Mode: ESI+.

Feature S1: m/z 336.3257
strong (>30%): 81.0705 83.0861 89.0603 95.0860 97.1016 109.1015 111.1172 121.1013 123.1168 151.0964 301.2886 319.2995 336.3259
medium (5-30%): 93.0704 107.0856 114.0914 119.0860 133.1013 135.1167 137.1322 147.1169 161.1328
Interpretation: C22H42NO+; most likely C22H41NO as [M+H]+. No structure assigned. Observed at 872 s.
Fragment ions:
  81.0705 C6H9+
  83.0861 C6H11+
  93.0704 C7H9+
  95.0860 C7H11+
  97.1016 C7H13+
  107.0856 C8H11+
  109.1015 C8H13+
  111.1172 C8H15+
  114.0914 C6H12NO+
  119.0860 C9H11+
  121.1013 C9H13+
  123.1168 C9H15+
  133.1013 C10H13+
  135.1167 C10H15+
  137.1322 C10H17+ (C12H25NO lost)
  147.1169 C11H15+ (C11H27NO lost)
  161.1328 C12H17+ (C10H25NO lost)
  319.2995 C22H39O+ (NH3 lost)
  336.3259 C22H42NO+ precursor

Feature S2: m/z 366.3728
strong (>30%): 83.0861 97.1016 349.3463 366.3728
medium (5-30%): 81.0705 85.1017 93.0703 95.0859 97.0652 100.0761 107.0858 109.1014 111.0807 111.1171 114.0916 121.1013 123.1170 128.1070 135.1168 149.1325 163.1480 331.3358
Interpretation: The ion is C24H48NO+. Class: Fatty Acyls. Observed at 873 s.
Fragment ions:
  81.0705 C6H9+
  83.0861 C6H11+
  85.1017 C6H13+
  93.0703 C7H9+
  95.0859 C7H11+
  97.0652 C6H9O+
  97.1016 C7H13+
  100.0761 C5H10NO+
  107.0858 C8H11+
  109.1014 C8H13+
  111.0807 C7H11O+
  111.1171 C8H15+
  114.0916 C6H12NO+
  121.1013 C9H13+
  123.1170 C9H15+
  128.1070 C7H14NO+
  135.1168 C10H15+
  149.1325 C11H17+
  163.1480 C12H19+
  331.3358 C24H43+ (H2O + NH3 lost)
  349.3463 C24H45O+ (NH3 lost)
  366.3728 C24H48NO+ precursor

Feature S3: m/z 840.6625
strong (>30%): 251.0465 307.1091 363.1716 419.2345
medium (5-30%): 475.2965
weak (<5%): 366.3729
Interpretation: Unassigned. Observed at 874 s.

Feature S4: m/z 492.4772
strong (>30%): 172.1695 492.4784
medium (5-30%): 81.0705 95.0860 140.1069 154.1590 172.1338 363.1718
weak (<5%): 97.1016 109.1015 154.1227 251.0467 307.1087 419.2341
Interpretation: Ion formula probably C32H62NO2+. Observed at 874 s.
Fragment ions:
  81.0705 C6H9+
  95.0860 C7H11+
  140.1069 C8H14NO+
  154.1590 C10H20N+
  172.1338 C9H18NO2+
  172.1695 C10H22NO+
  492.4784 C32H62NO2+ precursor

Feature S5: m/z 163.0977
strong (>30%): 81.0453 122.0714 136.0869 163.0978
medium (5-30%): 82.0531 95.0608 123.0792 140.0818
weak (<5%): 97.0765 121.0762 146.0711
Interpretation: The ion is C8H11N4+. Observed at 876 s.
Fragment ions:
  81.0453 C4H5N2+ (C4H6N2 lost)
  95.0608 C5H7N2+ (C3H4N2 lost)
  122.0714 C6H8N3+ (C2H3N lost)
  123.0792 C6H9N3+•
  136.0869 C7H10N3+ (HCN lost)
  163.0978 C8H11N4+ precursor

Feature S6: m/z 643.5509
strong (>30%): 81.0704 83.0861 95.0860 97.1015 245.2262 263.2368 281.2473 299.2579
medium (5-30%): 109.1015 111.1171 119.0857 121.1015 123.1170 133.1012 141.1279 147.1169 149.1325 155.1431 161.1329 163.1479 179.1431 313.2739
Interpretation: Formula C38H74O7 ([M+H]+), rings plus double bonds: 2. No structure assigned. Observed at 880 s.
Fragment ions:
  81.0704 C6H9+
  83.0861 C6H11+
  95.0860 C7H11+
  97.1015 C7H13+
  109.1015 C8H13+
  111.1171 C8H15+
  119.0857 C9H11+
  121.1015 C9H13+
  123.1170 C9H15+
  133.1012 C10H13+
  141.1279 C9H17O+
  147.1169 C11H15+
  149.1325 C11H17+
  155.1431 C10H19O+
  161.1329 C12H17+
  163.1479 C12H19+
  179.1431 C12H19O+
  245.2262 C18H29+
  263.2368 C18H31O+
  281.2473 C18H33O2+
  299.2579 C18H35O3+
  313.2739 C19H37O3+

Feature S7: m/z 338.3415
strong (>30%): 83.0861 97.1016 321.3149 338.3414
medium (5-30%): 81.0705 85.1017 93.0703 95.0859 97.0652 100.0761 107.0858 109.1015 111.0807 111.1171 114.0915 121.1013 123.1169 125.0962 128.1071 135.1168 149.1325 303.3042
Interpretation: The ion is C22H44NO+. Class: Fatty Acyls. Observed at 882 s.
Fragment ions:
  81.0705 C6H9+
  83.0861 C6H11+
  85.1017 C6H13+
  93.0703 C7H9+
  95.0859 C7H11+
  97.0652 C6H9O+
  97.1016 C7H13+
  100.0761 C5H10NO+
  107.0858 C8H11+
  109.1015 C8H13+
  111.0807 C7H11O+
  111.1171 C8H15+
  114.0915 C6H12NO+
  121.1013 C9H13+
  123.1169 C9H15+
  125.0962 C8H13O+
  128.1071 C7H14NO+
  135.1168 C10H15+
  149.1325 C11H17+ (C11H27NO lost)
  338.3414 C22H44NO+ precursor

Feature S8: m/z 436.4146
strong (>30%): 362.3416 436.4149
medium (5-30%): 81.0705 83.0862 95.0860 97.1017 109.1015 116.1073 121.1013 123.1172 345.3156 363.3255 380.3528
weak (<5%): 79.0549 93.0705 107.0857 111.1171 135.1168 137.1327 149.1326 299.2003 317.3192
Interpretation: Formula only (level 4): ion C28H54NO2+; adduct uncertain. Observed at 883 s.
Fragment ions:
  81.0705 C6H9+
  83.0862 C6H11+
  93.0705 C7H9+
  95.0860 C7H11+
  97.1017 C7H13+
  107.0857 C8H11+
  109.1015 C8H13+
  111.1171 C8H15+
  116.1073 C6H14NO+
  121.1013 C9H13+
  123.1172 C9H15+
  135.1168 C10H15+
  149.1326 C11H17+
  362.3416 C24H44NO+ (C4H10O lost)
  363.3255 C24H43O2+ (C4H11N lost)
  380.3528 C24H46NO2+ (C4H8 lost)
  436.4149 C28H54NO2+ precursor

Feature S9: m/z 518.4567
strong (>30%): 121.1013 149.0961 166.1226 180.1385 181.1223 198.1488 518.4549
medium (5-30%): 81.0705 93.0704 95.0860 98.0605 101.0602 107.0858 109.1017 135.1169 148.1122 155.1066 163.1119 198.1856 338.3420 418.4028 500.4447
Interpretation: The ion is C33H60NO3+. Observed at 883 s.
Fragment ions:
  81.0705 C6H9+
  93.0704 C7H9+
  95.0860 C7H11+
  98.0605 C5H8NO+
  101.0602 C5H9O2+
  107.0858 C8H11+
  109.1017 C8H13+
  121.1013 C9H13+
  135.1169 C10H15+
  148.1122 C10H14N+
  149.0961 C10H13O+
  155.1066 C9H15O2+
  163.1119 C11H15O+
  166.1226 C10H16NO+
  180.1385 C11H18NO+
  181.1223 C11H17O2+
  198.1488 C11H20NO2+
  198.1856 C12H24NO+
  338.3420 C22H44NO+ (C11H16O2 lost)
  518.4549 C33H60NO3+ precursor

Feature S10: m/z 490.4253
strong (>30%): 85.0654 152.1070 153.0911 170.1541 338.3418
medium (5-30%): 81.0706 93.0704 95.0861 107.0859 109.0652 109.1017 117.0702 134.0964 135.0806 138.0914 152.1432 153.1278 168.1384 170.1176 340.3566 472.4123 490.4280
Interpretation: Ion C31H56NO3+; neutral C31H55NO3, RDBE 5; structure open. Observed at 887 s.
Fragment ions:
  81.0706 C6H9+
  85.0654 C5H9O+
  93.0704 C7H9+
  95.0861 C7H11+
  107.0859 C8H11+
  109.0652 C7H9O+
  109.1017 C8H13+
  117.0702 C9H9+
  134.0964 C9H12N+
  135.0806 C9H11O+
  138.0914 C8H12NO+
  152.1070 C9H14NO+
  152.1432 C10H18N+
  153.0911 C9H13O2+
  153.1278 C10H17O+
  168.1384 C10H18NO+
  170.1176 C9H16NO2+
  170.1541 C10H20NO+
  338.3418 C22H44NO+ (C9H12O2 lost)
  490.4280 C31H56NO3+ precursor

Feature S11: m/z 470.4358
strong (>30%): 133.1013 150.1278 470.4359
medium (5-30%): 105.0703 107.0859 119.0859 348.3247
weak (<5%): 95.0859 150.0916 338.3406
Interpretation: Ion formula probably C32H56NO+. Observed at 889 s.
Fragment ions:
  105.0703 C8H9+
  107.0859 C8H11+
  119.0859 C9H11+
  133.1013 C10H13+
  150.0916 C9H12NO+
  150.1278 C10H16N+
  470.4359 C32H56NO+ precursor

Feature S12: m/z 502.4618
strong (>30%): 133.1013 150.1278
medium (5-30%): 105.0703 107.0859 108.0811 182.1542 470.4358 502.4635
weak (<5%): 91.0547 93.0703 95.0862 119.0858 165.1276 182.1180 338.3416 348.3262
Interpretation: Ion formula probably C33H60NO2+. Observed at 891 s.
Fragment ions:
  105.0703 C8H9+
  107.0859 C8H11+
  108.0811 C7H10N+
  119.0858 C9H11+
  133.1013 C10H13+
  150.1278 C10H16N+
  165.1276 C11H17O+
  182.1542 C11H20NO+
  348.3262 C23H42NO+ (C10H18O lost)
  470.4358 C32H56NO+ (CH4O lost)
  502.4635 C33H60NO2+ precursor

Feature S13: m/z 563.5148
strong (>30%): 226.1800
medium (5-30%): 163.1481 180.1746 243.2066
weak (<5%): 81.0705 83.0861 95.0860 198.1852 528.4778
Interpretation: Ion formula probably C35H67N2O3+. Observed at 891 s.
Fragment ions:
  81.0705 C6H9+
  163.1481 C12H19+
  180.1746 C12H22N+
  226.1800 C13H24NO2+
  243.2066 C13H27N2O2+
Possible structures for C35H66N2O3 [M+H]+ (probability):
  CCCCCCCCC=CCCCCCCCCCCCC(=O)NC(=O)CCCCCCCCCCCC(N)=O (in silico): 0.18
  other: 0.82

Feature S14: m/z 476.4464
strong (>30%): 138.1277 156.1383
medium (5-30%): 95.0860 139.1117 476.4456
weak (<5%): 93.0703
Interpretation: Ion formula probably C31H58NO2+. Observed at 891 s.
Fragment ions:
  95.0860 C7H11+
  138.1277 C9H16N+
  139.1117 C9H15O+
  156.1383 C9H18NO+
  476.4456 C31H58NO2+ precursor

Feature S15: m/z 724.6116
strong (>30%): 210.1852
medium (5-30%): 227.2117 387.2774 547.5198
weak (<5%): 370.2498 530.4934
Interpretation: Unassigned. Observed at 895 s.

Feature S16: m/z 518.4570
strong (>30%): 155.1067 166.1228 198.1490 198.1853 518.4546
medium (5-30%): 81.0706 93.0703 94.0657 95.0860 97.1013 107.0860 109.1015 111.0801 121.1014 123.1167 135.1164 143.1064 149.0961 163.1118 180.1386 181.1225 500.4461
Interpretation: Unassigned. Observed at 897 s.

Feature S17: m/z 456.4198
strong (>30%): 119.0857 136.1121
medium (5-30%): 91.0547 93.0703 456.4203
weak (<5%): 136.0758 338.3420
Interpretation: The ion is C31H54NO+. Observed at 901 s.
Fragment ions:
  91.0547 C7H7+
  93.0703 C7H9+
  119.0857 C9H11+
  136.0758 C8H10NO+
  136.1121 C9H14N+
  456.4203 C31H54NO+ precursor

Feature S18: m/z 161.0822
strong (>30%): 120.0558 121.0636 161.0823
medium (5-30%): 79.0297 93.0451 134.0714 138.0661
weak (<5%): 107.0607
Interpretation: The ion is C8H9N4+. Observed at 902 s.
Fragment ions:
  79.0297 C4H3N2+ (C4H6N2 lost)
  93.0451 C5H5N2+ (C3H4N2 lost)
  120.0558 C6H6N3+ (C2H3N lost)
  121.0636 C6H7N3+•
  134.0714 C7H8N3+ (HCN lost)
  161.0823 C8H9N4+ precursor

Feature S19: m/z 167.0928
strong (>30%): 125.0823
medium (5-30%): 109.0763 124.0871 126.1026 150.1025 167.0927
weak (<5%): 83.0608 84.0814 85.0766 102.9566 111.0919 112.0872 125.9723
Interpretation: C7H11N4O+; most likely C7H10N4O as [M+H]+. No structure assigned. Class: Organonitrogen compounds. Observed at 906 s.
Fragment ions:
  109.0763 C6H9N2+ (CH2N2O lost)
  124.0871 C6H10N3+ (HNCO lost)
  125.0823 C5H9N4+ (C2H2O lost)
  167.0927 C7H11N4O+ precursor
Possible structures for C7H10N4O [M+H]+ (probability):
  CC(=O)Nc1nc(C)nc(C)n1 (in silico): 0.06
  CC(=O)Nc1nnc(C)c(C)n1 (in silico): 0.05
  N-[6-(methylamino)pyrimidin-4-yl]acetamide, CNc1cc(NC(C)=O)ncn1: 0.04
  other: 0.85

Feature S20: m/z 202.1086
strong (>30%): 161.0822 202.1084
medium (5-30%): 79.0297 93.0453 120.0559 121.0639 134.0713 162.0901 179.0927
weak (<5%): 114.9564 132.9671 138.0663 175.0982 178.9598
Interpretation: The ion is C10H12N5+. Observed at 912 s.
Fragment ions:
  79.0297 C4H3N2+ (C6H9N3 lost)
  93.0453 C5H5N2+ (C5H7N3 lost)
  120.0559 C6H6N3+ (C4H6N2 lost)
  134.0713 C7H8N3+ (C3H4N2 lost)
  161.0822 C8H9N4+ (C2H3N lost)
  175.0982 C9H11N4+ (HCN lost)
  202.1084 C10H12N5+ precursor

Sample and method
Species named by the depositors: Microbiota
MS platform: Q Exactive
Sample: method: Q Exactive; material: coral reef dissolved organic matter
Dataset: 190325 TX CU18 MCSMAC MeOH H20 FA
Accession: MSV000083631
